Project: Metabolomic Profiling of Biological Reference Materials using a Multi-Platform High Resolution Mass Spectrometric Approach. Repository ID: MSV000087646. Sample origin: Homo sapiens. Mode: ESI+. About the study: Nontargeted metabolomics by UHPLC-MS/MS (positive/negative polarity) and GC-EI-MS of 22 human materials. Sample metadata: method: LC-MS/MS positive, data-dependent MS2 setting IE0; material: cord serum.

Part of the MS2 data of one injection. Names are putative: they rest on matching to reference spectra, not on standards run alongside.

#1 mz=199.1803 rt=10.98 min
strong (>30%): 74.096 [C4H12N+] 100.076 [C5H10NO+] 199.179 [precursor]
weak (<5%): 61.040 86.096 125.002 139.111 [C9H15O+] 142.122
-> Likely formula C11H22N2O ([M+H]+, ion C11H23N2O+). Estimated probability 0.93.
Candidates for C11H22N2O [M+H]+, with the chance of each: 3-cyclohexyl-1,1-diethylurea, CCN(CC)C(=O)NC1CCCCC1: 0.10 | something else: 0.90

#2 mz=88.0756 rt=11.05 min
strong (>30%): 70.065 [C4H8N+] 88.076 [precursor]
medium (5-30%): 53.039 [C4H5+] 71.049 [C4H7O+] 72.998
-> Likely formula C4H9NO ([M+H]+, ion C4H10NO+). Estimated probability 0.96.
Candidates for C4H9NO [M+H]+, with the chance of each: 3-iminobutan-2-ol, CC(=N)C(C)O: 0.10 | 4-iminobutan-2-ol, CC(O)CC=N: 0.08 | 4-iminobutan-1-ol, N=CCCCO: 0.05 | something else: 0.77

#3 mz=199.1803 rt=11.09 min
strong (>30%): 74.096 [C4H12N+] 100.075 [C5H10NO+] 199.180 [precursor]
weak (<5%): 117.101 125.002 139.112 [C9H15O+] 158.003
-> Likely formula C11H22N2O ([M+H]+, ion C11H23N2O+). Estimated probability 0.81.
Candidates for C11H22N2O [M+H]+, with the chance of each: 3-cyclohexyl-1,1-diethylurea, CCN(CC)C(=O)NC1CCCCC1: 0.20 | something else: 0.80

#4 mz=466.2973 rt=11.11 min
strong (>30%): 126.022 [C2H8NO3S+] 341.283 [C24H37O+] 466.298 [precursor]
medium (5-30%): 135.117 [C10H15+] 149.133 [C11H17+] 177.128 [C12H17O+] 203.180 [C15H23+] 208.064 [C7H14NO4S+ (piece *C(C)CCC(=O)NCCS(=O)(=O)O)] 276.126 [C12H22NO4S+] 290.141 [C13H24NO4S+] 302.141 [C14H24NO4S+] 323.273 [C24H35+] 356.188
weak (<5%): 52.969 55.969 74.949 81.070 [C6H9+] 95.086 [C7H11+] 109.101 [C8H13+] 121.101 [C9H13+] 135.057 157.068 163.149 [C12H19+] 175.148 [C13H19+] 177.164 191.142 [C13H19O+] 222.079 227.181 288.127 370.206 384.219 [C20H34NO4S+] 460.475
-> [M+H-H2O]+ of Taurolithocholic acid (C26H45NO5S); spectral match. CC(CCC(=O)NCCS(=O)(=O)O)C1CCC2C3CCC4CC(O)CCC4(C)C3CCC12C

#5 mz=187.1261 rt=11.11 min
strong (>30%): 88.021 [C3H6NS+] 187.126 [precursor]
medium (5-30%): 83.085 [C6H11+] 145.134 168.922 181.950
-> Likely formula C9H18N2S ([M+H]+, ion C9H19N2S+). Estimated probability 0.92.
Candidates for C9H18N2S [M+H]+, with the chance of each: 3-butyl-2,3,6,7-tetrahydro-1,4-thiazepin-5-amine, CCCCC1CSCCC(N)=N1: 0.05 | N,4-diethyl-4-methyl-1,3-thiazinan-2-imine, CCN=C1NC(C)(CC)CCS1: 0.05 | CSCC(N)=NC1CCCCC1 (in silico): 0.03 | something else: 0.87

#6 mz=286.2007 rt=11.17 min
strong (>30%): 85.028 [C4H5O2+] 286.201 [precursor]
medium (5-30%): 60.081 [C3H10N+] 227.127 [C12H19O4+]
weak (<5%): 97.101 [C7H13+]
-> CAR 8:1, C15H27NO4, [M+H]+; acylcarnitine by its class-specific fragments.

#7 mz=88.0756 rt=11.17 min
strong (>30%): 70.065 [C4H8N+] 88.076 [precursor]
medium (5-30%): 53.039 [C4H5+] 71.049 [C4H7O+] 72.998
-> Ion formula C4H10NO+; adduct and structure open. Estimated probability 1.00.

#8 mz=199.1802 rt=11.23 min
strong (>30%): 74.096 [C4H12N+] 199.180 [precursor]
medium (5-30%): 100.076 [C5H10NO+] 139.075
weak (<5%): 71.085 99.081 117.102 139.112 [C9H15O+] 158.003
-> Likely formula C11H22N2O ([M+H]+, ion C11H23N2O+). Class: Organic carbonic acids and derivatives. Estimated probability 0.94.
Candidates for C11H22N2O [M+H]+, with the chance of each: 3-cyclohexyl-1,1-diethylurea, CCN(CC)C(=O)NC1CCCCC1: 0.40 | 3-(cyclopentylmethyl)-1,1-diethylurea, CCN(CC)C(=O)NCC1CCCC1: 0.06 | something else: 0.54

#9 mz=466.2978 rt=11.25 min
strong (>30%): 126.022 [C2H8NO3S+] 341.283 [C24H37O+] 466.299 [precursor]
medium (5-30%): 135.117 [C10H15+] 149.133 [C11H17+] 163.148 [C12H19+] 177.127 [C12H17O+] 208.064 [C7H14NO4S+ (piece *C(C)CCC(=O)NCCS(=O)(=O)O)] 276.127 [C12H22NO4S+] 302.142 [C14H24NO4S+] 323.273 [C24H35+] 370.206
weak (<5%): 81.070 [C6H9+] 95.086 [C7H11+] 97.954 109.101 [C8H13+] 121.101 [C9H13+] 163.112 177.164 184.074 189.163 [C14H21+] 191.143 [C13H19O+] 203.179 [C15H23+] 213.165 217.196 [C16H25+] 222.080 227.180 288.127 290.144 304.158 316.157 [C15H26NO4S+] 330.173 356.191 358.209 384.222 402.947
-> C26H45NO5S, seen as [M+H-H2O]+. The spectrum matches Taurolithocholic acid, CC(CCC(=O)NCCS(=O)(=O)O)C1CCC2C3CCC4CC(O)CCC4(C)C3CCC12C (MSI level 2). Regioisomers cannot be ruled out by MS2.

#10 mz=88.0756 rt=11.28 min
strong (>30%): 70.065 [C4H8N+] 88.076 [precursor]
medium (5-30%): 53.039 [C4H5+] 71.049 [C4H7O+] 72.998
-> Ion formula C4H10NO+; adduct and structure open. Possibly formed in the source. Estimated probability 1.00.

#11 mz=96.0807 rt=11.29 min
strong (>30%): 55.055 [C4H7+] 96.081 [precursor]
medium (5-30%): 81.058
-> Ion formula C6H10N+; adduct and structure open. Estimated probability 0.98.

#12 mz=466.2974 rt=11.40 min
strong (>30%): 126.022 [C2H8NO3S+] 341.284 [C24H37O+] 466.298 [precursor]
medium (5-30%): 135.117 [C10H15+] 149.132 [C11H17+] 163.148 [C12H19+] 177.127 [C12H17O+] 208.063 [C7H14NO4S+ (piece *C(C)CCC(=O)NCCS(=O)(=O)O)] 276.127 [C12H22NO4S+] 302.142 [C14H24NO4S+] 323.273 [C24H35+]
weak (<5%): 81.070 [C6H9+] 95.085 [C7H11+] 109.101 [C8H13+] 121.101 [C9H13+] 127.848 147.117 [C11H15+] 163.111 [C11H15O+] 177.163 [C13H21+] 189.163 [C14H21+] 191.143 [C13H19O+] 203.179 [C15H23+] 222.078 [C8H16NO4S+] 227.180 [C17H23+] 245.189 [C17H25O+] 257.726 288.127 316.158 [C15H26NO4S+] 330.173 [C16H28NO4S+] 344.191 356.190 [C18H30NO4S+] 370.204 [C19H32NO4S+] 384.220 [C20H34NO4S+]
-> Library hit: Taurolithocholic acid; C26H45NO5S; [M+H-H2O]+; CC(CCC(=O)NCCS(=O)(=O)O)C1CCC2C3CCC4CC(O)CCC4(C)C3CCC12C.

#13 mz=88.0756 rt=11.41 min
strong (>30%): 70.065 [C4H8N+] 88.076 [precursor]
medium (5-30%): 71.049 [C4H7O+] 72.998
weak (<5%): 53.039 [C4H5+]
-> Ion formula C4H10NO+; adduct and structure open. Possibly formed in the source. Estimated probability 1.00.

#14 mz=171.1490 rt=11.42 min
strong (>30%): 89.071 [C3H9N2O+] 171.149 [precursor]
medium (5-30%): 72.044 [C3H6NO+] 83.085 [C6H11+]
weak (<5%): 55.054 148.019
-> Likely formula C9H18N2O ([M+H]+, ion C9H19N2O+). Estimated probability 0.90.
Candidates for C9H18N2O [M+H]+, with the chance of each: 3-Cyclohexyl-1,1-dimethylurea, CN(C)C(=O)NC1CCCCC1: 0.28 | something else: 0.72

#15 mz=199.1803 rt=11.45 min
strong (>30%): 74.096 [C4H12N+] 100.076 [C5H10NO+] 199.180 [precursor]
weak (<5%): 117.102 [C5H13N2O+]
-> Likely formula C11H22N2O ([M+H]+, ion C11H23N2O+). Class: Organic carbonic acids and derivatives. Estimated probability 0.95.
Candidates for C11H22N2O [M+H]+, with the chance of each: 3-cyclohexyl-1,1-diethylurea, CCN(CC)C(=O)NC1CCCCC1: 0.20 | something else: 0.80

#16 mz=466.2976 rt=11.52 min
strong (>30%): 126.022 [C2H8NO3S+] 341.283 [C24H37O+] 466.298 [precursor]
medium (5-30%): 135.117 [C10H15+] 149.132 [C11H17+] 177.127 [C12H17O+] 208.063 [C7H14NO4S+ (piece *C(C)CCC(=O)NCCS(=O)(=O)O)] 323.273 [C24H35+] 384.220 [C20H34NO4S+]
weak (<5%): 67.054 81.070 [C6H9+] 85.065 95.085 [C7H11+] 109.101 [C8H13+] 121.101 [C9H13+] 147.117 159.117 163.147 [C12H19+] 177.164 184.073 189.164 [C14H21+] 196.169 203.179 [C15H23+] 213.164 [C16H21+] 217.195 [C16H25+] 218.065 259.131 276.128 288.127 290.141 [C13H24NO4S+] 302.141 [C14H24NO4S+] 304.157 316.157 [C15H26NO4S+] 344.189 358.204 370.206
-> Level 2: Taurolithocholic acid | C26H45NO5S | [M+H-H2O]+ | CC(CCC(=O)NCCS(=O)(=O)O)C1CCC2C3CCC4CC(O)CCC4(C)C3CCC12C

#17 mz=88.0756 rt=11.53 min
strong (>30%): 70.065 [C4H8N+] 88.076 [precursor]
medium (5-30%): 71.049 [C4H7O+] 72.998
weak (<5%): 53.039 [C4H5+] 56.050
-> Ion formula C4H10NO+; adduct and structure open. Possibly formed in the source. Estimated probability 1.00.

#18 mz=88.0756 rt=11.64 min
strong (>30%): 70.065 [C4H8N+] 88.076 [precursor]
medium (5-30%): 53.039 [C4H5+] 71.049 [C4H7O+] 72.998
weak (<5%): 56.050
-> Likely formula C4H9NO ([M+H]+, ion C4H10NO+). Estimated probability 0.96.
Candidates for C4H9NO [M+H]+, with the chance of each: 3-iminobutan-2-ol, CC(=N)C(C)O: 0.10 | 4-iminobutan-2-ol, CC(O)CC=N: 0.08 | 4-iminobutan-1-ol, N=CCCCO: 0.05 | something else: 0.77
